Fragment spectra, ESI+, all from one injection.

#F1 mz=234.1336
* 217.1071: 1000 C10H17O5+ (NH3 lost)
* 173.0808: 476 C8H13O4+ (C2H7NO lost)
* 155.0702: 326 C8H11O3+ (C2H9NO2 lost)
* 111.0440: 211 C6H7O2+
* 199.0963: 69 C10H15O4+ (H2O + NH3 lost)
* 129.0545: 58 C6H9O3+
* 89.0597: 37
* 101.0597: 37
Result: The ion is C10H20NO5+. (p = 1.00). Observed at 223 s.

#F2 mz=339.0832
* 339.0833: 1000 C15H19N2O3S2+ (precursor)
* 173.0710: 739 C10H9N2O+
* 207.0587: 344 C10H11N2OS+
* 249.0694: 277 C12H13N2O2S+ (C3H6OS lost)
* 297.0727: 187 C13H17N2O2S2+ (C2H2O lost)
* 263.0850: 153 C13H15N2O2S+ (C2H4OS lost)
* 161.0708: 33 C9H9N2O+
Result: C15H19N2O3S2+; most likely C15H18N2O3S2 as [M+H]+. No structure assigned. (p = 0.92). Observed at 225 s.

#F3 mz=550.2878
* 155.0815: 1000 C7H11N2O2+
* 127.0866: 738 C6H11N2O+
* 86.0965: 400 C5H12N+
* 268.1658: 208 C13H22N3O3+
* 283.1288: 201 C13H19N2O5+
* 369.2134: 192 C17H29N4O5+
* 240.1705: 167 C12H22N3O2+
* 183.1496: 126 C10H19N2O+
* 120.0808: 117 C8H10N+
* 351.2036: 94 C17H27N4O4+
* 341.2186: 85 C16H29N4O4+
* 182.0812: 83 C9H12NO3+
* 263.1385: 64 C14H19N2O3+
* 215.1392: 60 C10H19N2O3+
Result: C26H40N5O8+; most likely C26H39N5O8 as [M+H]+. No structure assigned. Likely class: Polypeptides. (p = 1.00). Observed at 212 s.

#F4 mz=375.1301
* 243.0876: 1000 C12H11N4O2+
* 375.1299: 876 C17H19N4O6+ (precursor)
* 357.1193: 390 C17H17N4O5+ (H2O lost)
* 97.0284: 305 C5H5O2+
* 285.0981: 264 C14H13N4O3+ (C3H6O3 lost)
* 339.1087: 128 C17H15N4O4+ (2 H2O lost)
* 85.0285: 125 C4H5O2+
* 115.0390: 111 C5H7O3+
* 172.0869: 81 C10H10N3+
* 216.0769: 58 C11H10N3O2+
* 260.1026: 42 C13H14N3O3+
* 214.0976: 38
* 200.0814: 36
* 297.0988: 34
Result: C17H19N4O6+; most likely C17H18N4O6 as [M+H]+. No structure assigned. Likely class: Pteridines and derivatives. (p = 0.99). Observed at 215 s.
Possible structures for C17H18N4O6 [M+H]+ (probability): Cc1cc2nc3c(=O)[nH]c(=O)nc-3n(CC(O)C(O)C(=O)CO)c2cc1C (30%); Cc1cc2nc3c(=O)[nH]c(=O)nc-3n(CC3OC(O)C(O)C3O)c2cc1C (12%); other (58%)

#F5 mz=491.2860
* 169.1335: 1000 C9H17N2O+
* 197.1283: 664 C10H17N2O2+
* 211.1441: 470 C11H19N2O2+
* 491.2862: 450 C25H39N4O6+ (precursor)
* 378.2025: 430 C19H28N3O5+
* 183.1493: 360 C10H19N2O+
* 86.0965: 304 C5H12N+
* 281.1503: 163 C14H21N2O4+
* 310.2124: 161 C16H28N3O3+
* 182.0807: 82 C9H12NO3+
* 98.0601: 37
* 126.0552: 36
Result: C25H39N4O6+; most likely C25H38N4O6 as [M+H]+. No structure assigned. Likely class: Polypeptides. (p = 1.00). Observed at 224 s.
Possible structures for C25H38N4O6 [M+H]+ (probability): CC(C)CC(N)C(=O)N1CCCC1C(=O)NC(C(=O)NC(Cc1ccc(O)cc1)C(=O)O)C(C)C (in silico) (6%); CCC(C)C(N)C(=O)N1CCCC1C(=O)NC(C(=O)NC(Cc1ccc(O)cc1)C(=O)O)C(C)C (in silico) (6%); other (88%)

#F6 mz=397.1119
* 397.1122: 1000 C17H18N4NaO6+ (precursor)
* 265.0693: 542 C12H10N4NaO2+
* 307.0793: 281 C14H12N4NaO3+ (C3H6O3 lost)
* 155.0318: 121 C5H8NaO4+
* 279.0849: 84
* 219.7595: 25
* 86.0967: 25 C5H12N+
* 169.8600: 25
* 89.0728: 24
* 255.8538: 23
* 202.0063: 22 C3H5N3NaO6+
Result: C17H18N4NaO6+; most likely C17H18N4O6 as [M+Na]+. No structure assigned. Likely class: Pteridines and derivatives. (p = 0.94). Observed at 215 s.
Possible structures for C17H18N4O6 [M+Na]+ (probability): Cc1cc2nc3c(=O)[nH]c(=O)nc-3n(CC(O)C(O)C(=O)CO)c2cc1C (23%); other (77%)

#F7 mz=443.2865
* 183.1491: 1000 C10H19N2O+
* 211.1441: 865 C11H19N2O2+
* 86.0965: 510 C5H12N+
* 443.2874: 351 C21H39N4O6+ (precursor)
* 330.2021: 335 C15H28N3O5+
* 324.2265: 252
* 233.1508: 156
* 215.1389: 98 C10H19N2O3+
* 312.1907: 89 C15H26N3O4+
* 351.1205: 54
* 91.8661: 49
* 401.7517: 49
* 227.8019: 44
* 126.9035: 41
Result: C21H39N4O6+; most likely C21H38N4O6 as [M+H]+. No structure assigned. Likely class: Polypeptides. (p = 0.97). Observed at 211 s.
Possible structures for C21H38N4O6 [M+H]+ (probability): CCC(C)C(N)C(=O)N1CCCC1C(=O)NC(C(=O)NC(C(=O)O)C(C)O)C(C)CC (in silico) (6%); CCC(C)C(N)C(=O)N1CCCC1C(=O)NC(CC(C)C)C(=O)NC(C(=O)O)C(C)O (in silico) (4%); other (90%)

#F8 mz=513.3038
* 155.0814: 1000 C7H11N2O2+
* 513.3039: 863 C23H41N6O7+ (precursor)
* 86.0965: 708 C5H12N+
* 268.1654: 640 C13H22N3O3+
* 133.0608: 458 C4H9N2O3+
* 400.2207: 426
* 353.2532: 341 C17H37O7+
* 183.1489: 307 C10H19N2O+
* 383.1934: 250 C17H27N4O6+
* 381.2502: 225 C19H33N4O4+
* 211.1441: 175 C11H19N2O2+
* 143.1180: 157 C7H15N2O+
* 240.1704: 139 C12H22N3O2+
* 496.2761: 126 C23H38N5O7+ (NH3 lost)
Result: C23H41N6O7+; most likely C23H40N6O7 as [M+H]+. No structure assigned. (p = 0.99). Observed at 220 s.

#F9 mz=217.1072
* 155.0702: 1000 C8H11O3+ (C2H6O2 lost)
* 173.0808: 967 C8H13O4+ (C2H4O lost)
* 217.1071: 775 C10H17O5+ (precursor)
* 111.0440: 674 C6H7O2+
* 129.0545: 148 C6H9O3+ (C4H8O2 lost)
* 83.0493: 144 C5H7O+
* 101.0597: 142 C5H9O2+
* 199.0963: 114 C10H15O4+ (H2O lost)
* 89.0597: 109 C4H9O2+
* 127.0753: 47 C7H11O2+ (C3H6O3 lost)
* 85.0648: 31
Result: The ion is C10H17O5+. (p = 0.99). Observed at 223 s.

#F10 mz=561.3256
* 86.0965: 1000 C5H12N+
* 284.1604: 563 C13H22N3O4+
* 302.1710: 275 C13H24N3O5+
* 171.0765: 214 C7H11N2O3+
* 199.1803: 120 C11H23N2O+
* 185.1283: 112 C9H17N2O2+
* 415.2546: 99 C19H35N4O6+
* 189.0870: 97 C7H13N2O4+
* 227.1757: 94 C12H23N2O2+
* 157.1339: 87 C8H17N2O+
* 468.2843: 55
* 260.1602: 53 C11H22N3O4+
* 143.0817: 46 C6H11N2O2+
* 161.0919: 46 C6H13N2O3+
Result: C24H45N6O9+; most likely C24H44N6O9 as [M+H]+. No structure assigned. Likely class: Carboxylic acids and derivatives. (p = 0.99). Observed at 213 s.

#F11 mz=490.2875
* 86.0965: 1000 C5H12N+
* 228.0979: 914 C9H14N3O4+
* 210.0874: 544 C9H12N3O3+
* 187.1441: 415 C9H19N2O2+
* 341.1824: 319 C15H25N4O5+
* 215.1393: 297 C10H19N2O3+
* 245.1859: 282 C12H25N2O3+
* 246.1083: 245 C9H16N3O5+
* 169.1337: 230 C9H17N2O+
* 99.0554: 208 C4H7N2O+
* 331.1982: 201 C14H27N4O5+
* 359.1926: 193 C15H27N4O6+
* 84.0445: 169 C4H6NO+
* 197.1284: 168 C10H17N2O2+
Result: C21H40N5O8+; most likely C21H39N5O8 as [M+H]+. No structure assigned. (p = 0.99). Observed at 225 s.

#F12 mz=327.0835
* 327.0832: 1000 C14H19N2O3S2+ (precursor)
* 173.0710: 515 C10H9N2O+
* 295.0570: 412 C13H15N2O2S2+ (CH4O lost)
* 261.0694: 206 C13H13N2O2S+ (CH6OS lost)
* 207.0589: 128 C10H11N2OS+
* 197.0708: 117 C12H9N2O+
* 190.0317: 89 C10H8NOS+
* 231.0592: 87 C12H11N2OS+ (C2H8O2S lost)
* 161.0708: 84 C9H9N2O+
* 86.0966: 55 C5H12N+
* 275.0841: 53 C14H15N2O2S+ (H4OS lost)
* 120.0808: 47 C8H10N+
* 103.0211: 45 C4H7OS+
* 259.1027: 42
Result: C14H19N2O3S2+; most likely C14H18N2O3S2 as [M+H]+. No structure assigned. (p = 0.97). Observed at 224 s.

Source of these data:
Source: Escherichia coli
Instrument: Q Exactive
Preparation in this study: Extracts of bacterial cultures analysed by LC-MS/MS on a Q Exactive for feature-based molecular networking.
Strain: Nissle
Project: LC-MS viewer Example Data E. coli Nissel
